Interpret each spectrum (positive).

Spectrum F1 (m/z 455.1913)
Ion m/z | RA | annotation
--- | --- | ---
85.0268 | 9.9 | C4H5O2+
105.0175 | 6.8 | C3H5O4+
127.0389 | 11.3 | C6H7O3+
145.1000 | 8.5 | C11H13+
147.1166 | 12.9 | C11H15+
189.1263 | 100.0 | C13H17O+
191.1400 | 7.7 | 
207.1408 | 19.7 | 
368.1381 | 7.9 | 
406.1037 | 22.4 | 
ID: Ion formula C22H31O10+; adduct and structure open. RT 2.2 min.

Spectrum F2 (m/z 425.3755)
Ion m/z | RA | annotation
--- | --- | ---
81.0696 | 12.2 | C6H9+
95.0846 | 18.5 | C7H11+
109.1007 | 10.2 | C8H13+
137.1314 | 72.4 | C10H17+
161.1322 | 9.1 | C12H17+
255.2152 | 9.0 | 
257.2252 | 9.7 | C19H29+
283.2397 | 12.2 | C21H31+
407.3683 | 18.3 | C30H47+ (H2O lost)
425.3797 | 100.0 | C30H49O+ (precursor)
ID: Ion formula C30H49O+; adduct and structure open. RT 10.2 min.
Candidates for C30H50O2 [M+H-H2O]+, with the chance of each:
- Betulin, C=C(C)C1CCC2(CO)CCC3(C)C(CCC4C5(C)CCC(O)C(C)(C)C5CCC43C)C12, p=0.25
- other, p=0.75

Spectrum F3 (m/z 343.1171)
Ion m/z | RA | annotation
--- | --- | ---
181.0136 | 2.5 | C8H5O5+
284.0666 | 2.9 | 
285.0748 | 3.9 | C16H13O5+ (C3H6O lost)
312.0653 | 2.3 | 
313.0699 | 34.0 | C17H13O6+ (C2H6 lost)
314.0417 | 2.1 | 
314.0723 | 6.5 | 
328.0952 | 5.3 | 
330.0706 | 3.7 | 
343.1175 | 100.0 | C19H19O6+ (precursor)
ID: [M+H]+ of C19H18O6. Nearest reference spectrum 6-Demethoxytangeretin, c1cc(-c2cc(=O)c3c(OC)cc(OC)c(OC)c3o2)ccc1OC; the fit is partial, so an isomer is as likely. RT 4.9 min.

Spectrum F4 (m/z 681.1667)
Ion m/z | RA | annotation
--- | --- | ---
325.0694 | 57.3 | C18H13O6+
337.0667 | 43.2 | 
379.0832 | 35.0 | 
391.0790 | 23.4 | C22H15O7+
409.0870 | 18.5 | 
421.0930 | 24.5 | C23H17O8+
457.1124 | 33.0 | C23H21O10+
645.1476 | 21.6 | C30H29O16+ (2 H2O lost)
663.1567 | 67.6 | C30H31O17+ (H2O lost)
681.1677 | 100.0 | C30H33O18+ (precursor)
ID: C30H33O18+; most likely C30H32O18 as [M+H]+. No structure assigned. RT 2.2 min.
Candidates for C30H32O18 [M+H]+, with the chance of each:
- O=C(O)CC(=O)OCC1OC(c2c(O)c(C3OC(CO)C(O)C(O)C3O)c3oc(-c4ccc(O)cc4)cc(=O)c3c2O)C(O)C(O)C1O (in silico), p=0.07
- O=C(O)CC(=O)OC1C(CO)OC(c2c(O)c(C3OC(CO)C(O)C(O)C3O)c3oc(-c4ccc(O)cc4)cc(=O)c3c2O)C(O)C1O, p=0.05
- O=C(O)CC(=O)OCC1OC(c2c(O)c(C3OC(CO)C(O)C(O)C3O)c(O)c3c(=O)cc(-c4ccc(O)cc4)oc23)C(O)C(O)C1O (in silico), p=0.05
- other, p=0.83

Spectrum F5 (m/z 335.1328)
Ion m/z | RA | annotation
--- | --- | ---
111.0799 | 21.1 | C7H11O+
123.0841 | 18.9 | 
127.0361 | 9.6 | 
147.0788 | 14.1 | C10H11O+
153.0908 | 30.9 | C9H13O2+
177.0902 | 26.5 | C11H13O2+
189.0365 | 11.0 | 
195.1001 | 100.0 | C11H15O3+
253.1044 | 9.6 | 
299.1161 | 21.9 | 
ID: Ion formula C14H23O9+; adduct and structure open. Another ion of the same compound would help confirm this. RT 2.1 min.

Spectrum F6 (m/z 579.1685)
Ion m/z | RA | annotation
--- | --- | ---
147.0393 | 12.7 | 
207.0623 | 23.7 | 
271.0616 | 100.0 | C15H11O5+
272.0659 | 17.3 | 
337.1107 | 18.7 | C13H21O10+
349.1430 | 18.5 | C22H21O4+
433.1127 | 51.5 | C21H21O10+
576.1610 | 15.9 | 
577.2346 | 19.8 | 
579.1747 | 33.6 | C27H31O14+ (precursor)
ID: Ion formula C27H31O14+; adduct and structure open. RT 2.7 min.

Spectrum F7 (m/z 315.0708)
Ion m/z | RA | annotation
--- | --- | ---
77.0371 | 4.4 | C6H5+
85.0243 | 4.1 | 
105.0332 | 100.0 | C7H5O+
123.0450 | 6.4 | C7H7O2+
149.0595 | 32.2 | C9H9O2+
150.0586 | 3.8 | 
154.0750 | 3.5 | 
165.0390 | 8.4 | C5H9O6+
247.0531 | 3.6 | 
297.0585 | 13.2 | C13H13O8+ (H2O lost)
ID: Ion formula C13H15O9+; adduct and structure open. Another ion of the same compound would help confirm this. RT 1.7 min.

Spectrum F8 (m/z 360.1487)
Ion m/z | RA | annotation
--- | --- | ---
85.0234 | 15.5 | 
115.0358 | 14.6 | 
116.0692 | 39.8 | 
127.0401 | 39.5 | C6H7O3+
145.0502 | 69.9 | C6H9O4+
163.0597 | 100.0 | C6H11O5+
168.1007 | 13.9 | C9H14NO2+
196.0944 | 12.9 | 
341.0552 | 13.6 | 
358.1128 | 18.8 | 
ID: Ion formula C12H26NO11+; adduct and structure open. RT 0.3 min.

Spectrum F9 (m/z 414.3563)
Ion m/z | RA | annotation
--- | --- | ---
104.0692 | 100.0 | C4H10NO2+
278.8978 | 12.2 | 
284.8565 | 16.4 | 
293.2819 | 20.2 | C20H37O+
314.8887 | 12.2 | 
330.8919 | 11.8 | 
396.3452 | 92.0 | C24H46NO3+ (H2O lost)
399.0348 | 12.2 | 
406.2407 | 11.8 | 
414.3564 | 96.9 | C24H48NO4+ (precursor)
ID: Ion formula C24H48NO4+; adduct and structure open. RT 9.8 min.

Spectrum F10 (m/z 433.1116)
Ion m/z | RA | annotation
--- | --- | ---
145.0496 | 60.6 | C6H9O4+
169.0451 | 45.7 | 
231.0481 | 33.8 | C9H11O7+
283.0587 | 98.0 | C16H11O5+
284.0644 | 33.4 | 
313.0670 | 67.9 | 
337.0709 | 45.5 | C19H13O6+ (C2H8O4 lost)
397.0918 | 27.2 | C21H17O8+ (2 H2O lost)
415.0989 | 57.4 | C21H19O9+ (H2O lost)
433.1108 | 100.0 | C21H21O10+ (precursor)
ID: Ion formula C21H21O10+; adduct and structure open. RT 2.4 min.

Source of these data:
Organism or sample type: Citrus sinensis
Mass spectrometer: maXis 4G
Preparation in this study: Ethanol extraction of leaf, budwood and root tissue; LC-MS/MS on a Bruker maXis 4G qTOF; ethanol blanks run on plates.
Genotype: rootstock Swingle
Strain: Hamlin scion
Extract: ethanol
Health: Sick
Setting: orchard grove
Disease rating: 5
Material: Leaf
Data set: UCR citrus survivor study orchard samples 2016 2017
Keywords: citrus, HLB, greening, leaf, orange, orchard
